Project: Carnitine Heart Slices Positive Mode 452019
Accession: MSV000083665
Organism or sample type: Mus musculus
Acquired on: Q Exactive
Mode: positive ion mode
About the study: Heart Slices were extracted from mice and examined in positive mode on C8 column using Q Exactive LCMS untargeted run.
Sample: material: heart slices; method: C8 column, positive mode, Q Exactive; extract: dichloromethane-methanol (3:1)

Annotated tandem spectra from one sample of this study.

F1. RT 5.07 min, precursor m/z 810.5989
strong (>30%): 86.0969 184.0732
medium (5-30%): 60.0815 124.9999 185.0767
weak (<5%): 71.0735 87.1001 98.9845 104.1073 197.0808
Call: PC 38:4, C46H84NO8P, [M+H]+; phosphatidylcholine by its class-specific fragments.
Assigned peaks: 124.9999 C2H6O4P+; 86.0969 C5H12N+; 60.0815 C3H10N+

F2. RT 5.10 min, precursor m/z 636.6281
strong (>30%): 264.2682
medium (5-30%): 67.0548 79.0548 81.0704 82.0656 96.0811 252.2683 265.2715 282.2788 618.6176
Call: Lipid: Cer 18:1;O2/23:0 (C41H81NO3, [M+H]+).
Assigned peaks: 618.6176 C41H80NO2+; 282.2788 C18H36NO+; 264.2682 C18H34N+; 252.2683 C17H34N+; 96.0811 C6H10N+; 82.0656 C5H8N+; 81.0704 C6H9+; 79.0548 C6H7+; 67.0548 C5H7+

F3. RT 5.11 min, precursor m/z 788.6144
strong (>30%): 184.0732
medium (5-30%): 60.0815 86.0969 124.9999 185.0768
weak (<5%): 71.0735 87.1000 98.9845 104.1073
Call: [M+H]+ of PC 36:1, C44H86NO8P (rule-based lipid annotation).
Assigned peaks: 124.9999 C2H6O4P+; 86.0969 C5H12N+; 60.0815 C3H10N+

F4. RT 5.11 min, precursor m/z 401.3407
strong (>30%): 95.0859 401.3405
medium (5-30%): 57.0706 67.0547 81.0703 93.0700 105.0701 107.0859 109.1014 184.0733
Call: [M+H]+ of C27H44O2. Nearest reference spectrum 7-Oxocholesterol, CC(C)CCCC(C)C1CCC2C3C(=O)C=C4CC(O)CCC4(C)C3CCC12C; the fit is partial, so an isomer is as likely. Belongs to Steroids and steroid derivatives.
Assigned peaks: 401.3405 C27H45O2+ (precursor); 109.1014 C8H13+; 107.0859 C8H11+; 105.0701 C8H9+; 95.0859 C7H11+; 93.0700 C7H9+; 81.0703 C6H9+; 67.0547 C5H7+; 57.0706 C4H9+

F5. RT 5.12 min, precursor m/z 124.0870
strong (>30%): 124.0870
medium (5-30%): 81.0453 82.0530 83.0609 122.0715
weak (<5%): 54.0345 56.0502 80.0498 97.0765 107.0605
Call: Ion formula C6H10N3+; adduct and structure open. Confidence 1.00.
Assigned peaks: 124.0870 C6H10N3+ (precursor); 107.0605 C6H7N2+; 97.0765 C5H9N2+; 83.0609 C4H7N2+; 81.0453 C4H5N2+; 80.0498 C5H6N+; 56.0502 C3H6N+; 54.0345 C3H4N+

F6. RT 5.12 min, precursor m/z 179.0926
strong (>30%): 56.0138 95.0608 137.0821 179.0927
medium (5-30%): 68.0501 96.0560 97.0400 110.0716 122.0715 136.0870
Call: Tentative composition C8H11N4O+. Confidence 0.57.
Assigned peaks: 179.0927 C8H11N4O+ (precursor); 137.0821 C6H9N4+; 136.0870 C7H10N3+; 122.0715 C6H8N3+; 110.0716 C5H8N3+; 97.0400 C4H5N2O+; 96.0560 C4H6N3+; 95.0608 C5H7N2+; 68.0501 C4H6N+; 56.0138 C2H2NO+

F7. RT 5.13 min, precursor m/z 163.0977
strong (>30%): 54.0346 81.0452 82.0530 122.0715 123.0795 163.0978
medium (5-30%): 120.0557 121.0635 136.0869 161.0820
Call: Ion formula C8H11N4+; adduct and structure open. Confidence 1.00.
Assigned peaks: 163.0978 C8H11N4+ (precursor); 136.0869 C7H10N3+; 123.0795 C6H9N3+•; 122.0715 C6H8N3+; 121.0635 C6H7N3+•; 120.0557 C6H6N3+; 81.0452 C4H5N2+; 54.0346 C3H4N+

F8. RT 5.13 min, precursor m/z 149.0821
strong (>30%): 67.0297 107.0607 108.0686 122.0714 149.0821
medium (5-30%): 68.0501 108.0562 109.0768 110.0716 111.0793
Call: Ion formula C7H9N4+; adduct and structure open. Confidence 0.99.
Assigned peaks: 149.0821 C7H9N4+ (precursor); 122.0714 C6H8N3+; 110.0716 C5H8N3+; 109.0768 C6H9N2+; 108.0686 C6H8N2+•; 108.0562 C5H6N3+; 107.0607 C6H7N2+; 68.0501 C4H6N+; 67.0297 C3H3N2+

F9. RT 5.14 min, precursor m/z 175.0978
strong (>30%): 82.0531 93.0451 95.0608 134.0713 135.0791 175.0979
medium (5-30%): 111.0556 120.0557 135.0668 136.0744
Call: Ion formula C9H11N4+; adduct and structure open. May be an in-source fragment. Confidence 0.94.
Assigned peaks: 175.0979 C9H11N4+ (precursor); 135.0791 C7H9N3+•; 135.0668 C6H7N4+; 134.0713 C7H8N3+; 120.0557 C6H6N3+; 95.0608 C5H7N2+; 93.0451 C5H5N2+

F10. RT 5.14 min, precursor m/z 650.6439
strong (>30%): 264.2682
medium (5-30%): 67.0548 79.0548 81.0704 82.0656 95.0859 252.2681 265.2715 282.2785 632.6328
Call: [M+H]+ of Cer 18:1;O2/24:0, C42H83NO3 (rule-based lipid annotation).
Assigned peaks: 632.6328 C42H82NO2+; 282.2785 C18H36NO+; 264.2682 C18H34N+; 252.2681 C17H34N+; 95.0859 C7H11+; 82.0656 C5H8N+; 81.0704 C6H9+; 79.0548 C6H7+; 67.0548 C5H7+

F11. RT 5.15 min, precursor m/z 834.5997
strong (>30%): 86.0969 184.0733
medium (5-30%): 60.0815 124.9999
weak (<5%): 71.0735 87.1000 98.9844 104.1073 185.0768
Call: [M+H]+ of PC 40:6, C48H84NO8P (rule-based lipid annotation).
Assigned peaks: 124.9999 C2H6O4P+; 86.0969 C5H12N+; 60.0815 C3H10N+

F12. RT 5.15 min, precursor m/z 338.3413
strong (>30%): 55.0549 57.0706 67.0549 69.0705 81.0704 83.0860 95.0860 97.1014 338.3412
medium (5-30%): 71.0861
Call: [M+H]+ of FA 22:1 amide, C22H43NO; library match, given at the level the spectrum supports. Class: fatty acid amide.
Assigned peaks: 338.3412 C22H44NO+ (precursor); 97.1014 C7H13+; 95.0860 C7H11+; 83.0860 C6H11+; 81.0704 C6H9+; 71.0861 C5H11+; 69.0705 C5H9+; 67.0549 C5H7+; 57.0706 C4H9+; 55.0549 C4H7+

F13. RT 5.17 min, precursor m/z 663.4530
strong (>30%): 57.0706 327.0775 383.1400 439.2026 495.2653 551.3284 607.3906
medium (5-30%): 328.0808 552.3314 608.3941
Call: Tentative: Tris(2,4-di-tert-butylphenyl)phosphate (C42H63O4P, [M+H]+), CC(C)(C)c1ccc(OP(=O)(Oc2ccc(C(C)(C)C)cc2C(C)(C)C)Oc2ccc(C(C)(C)C)cc2C(C)(C)C)c(C(C)(C)C)c1, or a close isomer. Compound class: Organic acids and derivatives > Organic phosphoric acids and derivatives.
Assigned peaks: 607.3906 C38H56O4P+; 551.3284 C34H48O4P+; 495.2653 C30H40O4P+; 439.2026 C26H32O4P+; 383.1400 C22H24O4P+; 327.0775 C18H16O4P+

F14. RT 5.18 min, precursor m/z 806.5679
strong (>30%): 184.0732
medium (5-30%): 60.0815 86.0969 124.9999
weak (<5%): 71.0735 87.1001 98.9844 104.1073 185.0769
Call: Fragments are those of a phosphatidylcholine. Mass fits PC 38:6, C46H80NO8P, as [M+H]+.
Assigned peaks: 124.9999 C2H6O4P+; 86.0969 C5H12N+; 60.0815 C3H10N+

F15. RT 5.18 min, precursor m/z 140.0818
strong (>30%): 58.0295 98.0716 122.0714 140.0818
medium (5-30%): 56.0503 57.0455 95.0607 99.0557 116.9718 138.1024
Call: Likely formula C6H9N3O ([M+H]+, ion C6H10N3O+). Confidence 0.85.
Assigned peaks: 140.0818 C6H10N3O+ (precursor); 122.0714 C6H8N3+; 99.0557 C4H7N2O+; 98.0716 C4H8N3+; 95.0607 C5H7N2+; 58.0295 C2H4NO+; 57.0455 C2H5N2+; 56.0503 C3H6N+

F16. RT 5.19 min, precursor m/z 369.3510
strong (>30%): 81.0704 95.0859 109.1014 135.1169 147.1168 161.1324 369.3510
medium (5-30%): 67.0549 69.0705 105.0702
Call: Ion formula C27H45+; adduct and structure open. Likely class: Steroids and steroid derivatives. Confidence 1.00.
Assigned peaks: 369.3510 C27H45+ (precursor); 161.1324 C12H17+; 147.1168 C11H15+; 135.1169 C10H15+; 109.1014 C8H13+; 105.0702 C8H9+; 95.0859 C7H11+; 81.0704 C6H9+; 69.0705 C5H9+; 67.0549 C5H7+

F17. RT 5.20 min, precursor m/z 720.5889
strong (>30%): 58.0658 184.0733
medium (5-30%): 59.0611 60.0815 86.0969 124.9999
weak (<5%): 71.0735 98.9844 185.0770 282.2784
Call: ether phosphatidylcholine; PC O-32:0; C40H82NO7P; [M+H]+.
Assigned peaks: 124.9999 C2H6O4P+; 86.0969 C5H12N+; 60.0815 C3H10N+; 58.0658 C3H8N+

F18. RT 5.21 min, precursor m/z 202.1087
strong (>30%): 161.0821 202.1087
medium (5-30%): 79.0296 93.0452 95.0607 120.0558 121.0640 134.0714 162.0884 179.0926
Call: Ion formula C10H12N5+; adduct and structure open. Confidence 0.99.
Assigned peaks: 202.1087 C10H12N5+ (precursor); 161.0821 C8H9N4+; 134.0714 C7H8N3+; 120.0558 C6H6N3+; 95.0607 C5H7N2+; 93.0452 C5H5N2+; 79.0296 C4H3N2+

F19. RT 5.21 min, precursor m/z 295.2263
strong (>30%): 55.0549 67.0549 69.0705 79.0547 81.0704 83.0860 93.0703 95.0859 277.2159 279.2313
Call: Ion formula C18H31O3+; adduct and structure open. Confidence 1.00.
Assigned peaks: 277.2159 C18H29O2+; 95.0859 C7H11+; 93.0703 C7H9+; 83.0860 C6H11+; 81.0704 C6H9+; 79.0547 C6H7+; 69.0705 C5H9+; 67.0549 C5H7+; 55.0549 C4H7+

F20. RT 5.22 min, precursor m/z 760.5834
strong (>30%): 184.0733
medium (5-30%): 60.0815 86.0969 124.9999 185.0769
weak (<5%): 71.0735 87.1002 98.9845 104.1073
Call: Fragments are those of a phosphatidylcholine. Mass fits PC 34:1, C42H82NO8P, as [M+H]+.
Assigned peaks: 124.9999 C2H6O4P+; 86.0969 C5H12N+; 60.0815 C3H10N+

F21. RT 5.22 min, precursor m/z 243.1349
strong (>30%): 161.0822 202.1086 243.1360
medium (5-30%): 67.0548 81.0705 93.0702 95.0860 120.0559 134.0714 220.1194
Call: Ion formula C12H15N6+; adduct and structure open. Another ion of the same compound would help confirm this. Confidence 0.97.
Assigned peaks: 243.1360 C12H15N6+ (precursor); 202.1086 C10H12N5+; 161.0822 C8H9N4+; 134.0714 C7H8N3+; 120.0559 C6H6N3+; 95.0860 C7H11+; 93.0702 C7H9+; 81.0705 C6H9+; 67.0548 C5H7+

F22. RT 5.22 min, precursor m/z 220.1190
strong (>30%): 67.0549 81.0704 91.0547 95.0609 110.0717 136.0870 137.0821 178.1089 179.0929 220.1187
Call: Tentative composition C10H14N5O+. Another ion of the same compound would help confirm this. Confidence 0.85.
Assigned peaks: 220.1187 C10H14N5O+ (precursor); 179.0929 C8H11N4O+; 178.1089 C8H12N5+; 137.0821 C6H9N4+; 136.0870 C7H10N3+; 110.0717 C5H8N3+; 95.0609 C5H7N2+; 91.0547 C7H7+; 81.0704 C6H9+; 67.0549 C5H7+

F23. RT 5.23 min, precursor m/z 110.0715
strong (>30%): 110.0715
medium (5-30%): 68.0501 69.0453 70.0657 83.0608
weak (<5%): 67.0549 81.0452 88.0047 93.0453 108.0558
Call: Ion formula C5H8N3+; adduct and structure open. Confidence 1.00.
Assigned peaks: 110.0715 C5H8N3+ (precursor); 93.0453 C5H5N2+; 83.0608 C4H7N2+; 81.0452 C4H5N2+; 70.0657 C4H8N+; 69.0453 C3H5N2+; 68.0501 C4H6N+

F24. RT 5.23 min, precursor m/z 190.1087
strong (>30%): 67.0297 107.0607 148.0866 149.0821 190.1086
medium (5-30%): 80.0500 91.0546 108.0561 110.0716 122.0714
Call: Ion formula C9H12N5+; adduct and structure open. Confidence 0.99.
Assigned peaks: 190.1086 C9H12N5+ (precursor); 149.0821 C7H9N4+; 148.0866 C8H10N3+; 122.0714 C6H8N3+; 110.0716 C5H8N3+; 108.0561 C5H6N3+; 107.0607 C6H7N2+; 80.0500 C5H6N+; 67.0297 C3H3N2+

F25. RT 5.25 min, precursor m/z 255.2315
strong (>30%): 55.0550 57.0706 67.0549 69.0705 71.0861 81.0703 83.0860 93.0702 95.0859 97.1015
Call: Ion formula C16H31O2+; adduct and structure open. Confidence 1.00.
Assigned peaks: 97.1015 C7H13+; 95.0859 C7H11+; 93.0702 C7H9+; 83.0860 C6H11+; 81.0703 C6H9+; 71.0861 C5H11+; 69.0705 C5H9+; 67.0549 C5H7+; 57.0706 C4H9+; 55.0550 C4H7+

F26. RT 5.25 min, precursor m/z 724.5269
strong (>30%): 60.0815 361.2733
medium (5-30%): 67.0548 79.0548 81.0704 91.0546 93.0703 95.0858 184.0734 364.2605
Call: Ion formula C41H75NO7P+; adduct and structure open. Likely class: Glycerophospholipids. Confidence 0.99.
Assigned peaks: 364.2605 C18H39NO4P+; 361.2733 C23H37O3+; 95.0858 C7H11+; 93.0703 C7H9+; 91.0546 C7H7+; 81.0704 C6H9+; 79.0548 C6H7+; 67.0548 C5H7+; 60.0815 C3H10N+

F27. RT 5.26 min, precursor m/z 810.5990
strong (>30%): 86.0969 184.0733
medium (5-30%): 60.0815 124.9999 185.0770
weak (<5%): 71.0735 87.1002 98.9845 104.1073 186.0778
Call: [M+H]+ of PC 38:4, C46H84NO8P (rule-based lipid annotation).
Assigned peaks: 124.9999 C2H6O4P+; 86.0969 C5H12N+; 60.0815 C3H10N+

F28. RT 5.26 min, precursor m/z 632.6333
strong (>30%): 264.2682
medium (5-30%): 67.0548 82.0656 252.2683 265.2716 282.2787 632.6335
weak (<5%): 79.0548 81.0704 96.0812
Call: [M+H-H2O]+ of Cer 18:1;O2/24:0, C42H83NO3 (rule-based lipid annotation).
Assigned peaks: 632.6335 C42H82NO2+ (precursor); 282.2787 C18H36NO+; 264.2682 C18H34N+; 252.2683 C17H34N+; 96.0812 C6H10N+; 82.0656 C5H8N+; 81.0704 C6H9+; 79.0548 C6H7+; 67.0548 C5H7+

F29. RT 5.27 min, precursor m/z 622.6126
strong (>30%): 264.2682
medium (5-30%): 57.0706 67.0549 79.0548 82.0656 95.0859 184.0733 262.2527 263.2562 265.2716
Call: Lipid: Cer 18:1;O2/22:0 (C40H79NO3, [M+H]+). Double-bond positions are not determined.
Assigned peaks: 264.2682 C18H34N+; 262.2527 C18H32N+; 95.0859 C7H11+; 82.0656 C5H8N+; 79.0548 C6H7+; 67.0549 C5H7+; 57.0706 C4H9+

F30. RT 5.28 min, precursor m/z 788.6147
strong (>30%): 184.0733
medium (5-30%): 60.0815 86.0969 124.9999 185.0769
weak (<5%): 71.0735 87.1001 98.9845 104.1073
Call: PC 36:1, C44H86NO8P, [M+H]+; phosphatidylcholine by its class-specific fragments.
Assigned peaks: 124.9999 C2H6O4P+; 86.0969 C5H12N+; 60.0815 C3H10N+

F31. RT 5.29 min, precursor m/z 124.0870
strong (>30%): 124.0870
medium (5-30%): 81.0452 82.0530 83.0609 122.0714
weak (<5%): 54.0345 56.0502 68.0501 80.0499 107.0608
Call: Ion formula C6H10N3+; adduct and structure open. Confidence 1.00.
Assigned peaks: 124.0870 C6H10N3+ (precursor); 107.0608 C6H7N2+; 83.0609 C4H7N2+; 81.0452 C4H5N2+; 80.0499 C5H6N+; 68.0501 C4H6N+; 56.0502 C3H6N+; 54.0345 C3H4N+

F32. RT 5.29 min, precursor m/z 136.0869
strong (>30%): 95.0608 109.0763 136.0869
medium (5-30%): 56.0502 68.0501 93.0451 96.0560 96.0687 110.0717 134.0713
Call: Ion formula C7H10N3+; adduct and structure open. Confidence 0.97.
Assigned peaks: 136.0869 C7H10N3+ (precursor); 110.0717 C5H8N3+; 109.0763 C6H9N2+; 96.0560 C4H6N3+; 95.0608 C5H7N2+; 93.0451 C5H5N2+; 68.0501 C4H6N+; 56.0502 C3H6N+

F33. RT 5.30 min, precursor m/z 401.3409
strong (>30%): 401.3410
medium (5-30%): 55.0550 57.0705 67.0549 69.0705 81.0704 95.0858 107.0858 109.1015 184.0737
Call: Formula C27H44O2, ion [M+H]+. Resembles 7-Oxocholesterol (CC(C)CCCC(C)C1CCC2C3C(=O)C=C4CC(O)CCC4(C)C3CCC12C) but not peak for peak; possibly an isomer. (Lipids and lipid-like molecules > Steroids and steroid derivatives).
Assigned peaks: 401.3410 C27H45O2+ (precursor); 109.1015 C8H13+; 107.0858 C8H11+; 95.0858 C7H11+; 81.0704 C6H9+; 69.0705 C5H9+; 67.0549 C5H7+; 57.0705 C4H9+; 55.0550 C4H7+

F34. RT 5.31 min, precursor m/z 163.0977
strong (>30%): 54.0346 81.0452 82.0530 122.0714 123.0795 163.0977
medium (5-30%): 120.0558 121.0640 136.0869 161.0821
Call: Ion formula C8H11N4+; adduct and structure open. Confidence 1.00.
Assigned peaks: 163.0977 C8H11N4+ (precursor); 136.0869 C7H10N3+; 123.0795 C6H9N3+•; 122.0714 C6H8N3+; 121.0640 C6H7N3+•; 120.0558 C6H6N3+; 81.0452 C4H5N2+; 54.0346 C3H4N+

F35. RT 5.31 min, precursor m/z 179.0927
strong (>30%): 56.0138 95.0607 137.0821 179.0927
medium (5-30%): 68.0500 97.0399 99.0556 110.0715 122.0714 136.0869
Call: Tentative composition C8H11N4O+. Confidence 0.57.
Assigned peaks: 179.0927 C8H11N4O+ (precursor); 137.0821 C6H9N4+; 136.0869 C7H10N3+; 122.0714 C6H8N3+; 110.0715 C5H8N3+; 99.0556 C4H7N2O+; 97.0399 C4H5N2O+; 95.0607 C5H7N2+; 68.0500 C4H6N+; 56.0138 C2H2NO+

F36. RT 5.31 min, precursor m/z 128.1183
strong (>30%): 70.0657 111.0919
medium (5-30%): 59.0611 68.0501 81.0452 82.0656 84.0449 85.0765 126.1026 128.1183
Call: Ion formula C6H14N3+; adduct and structure open. Confidence 0.99.
Assigned peaks: 128.1183 C6H14N3+ (precursor); 111.0919 C6H11N2+; 85.0765 C4H9N2+; 82.0656 C5H8N+; 70.0657 C4H8N+; 68.0501 C4H6N+; 59.0611 C2H7N2+

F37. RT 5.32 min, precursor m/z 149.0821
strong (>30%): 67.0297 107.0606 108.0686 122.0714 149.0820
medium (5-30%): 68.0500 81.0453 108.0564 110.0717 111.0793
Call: Ion formula C7H9N4+; adduct and structure open. Confidence 0.99.
Assigned peaks: 122.0714 C6H8N3+; 110.0717 C5H8N3+; 108.0686 C6H8N2+•; 108.0564 C5H6N3+; 107.0606 C6H7N2+; 81.0453 C4H5N2+; 68.0500 C4H6N+; 67.0297 C3H3N2+

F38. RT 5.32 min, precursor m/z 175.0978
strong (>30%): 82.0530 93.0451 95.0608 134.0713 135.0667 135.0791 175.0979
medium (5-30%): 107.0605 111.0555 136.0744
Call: Ion formula C9H11N4+; adduct and structure open. Confidence 0.94.
Assigned peaks: 175.0979 C9H11N4+ (precursor); 135.0791 C7H9N3+•; 135.0667 C6H7N4+; 134.0713 C7H8N3+; 107.0605 C6H7N2+; 95.0608 C5H7N2+; 93.0451 C5H5N2+
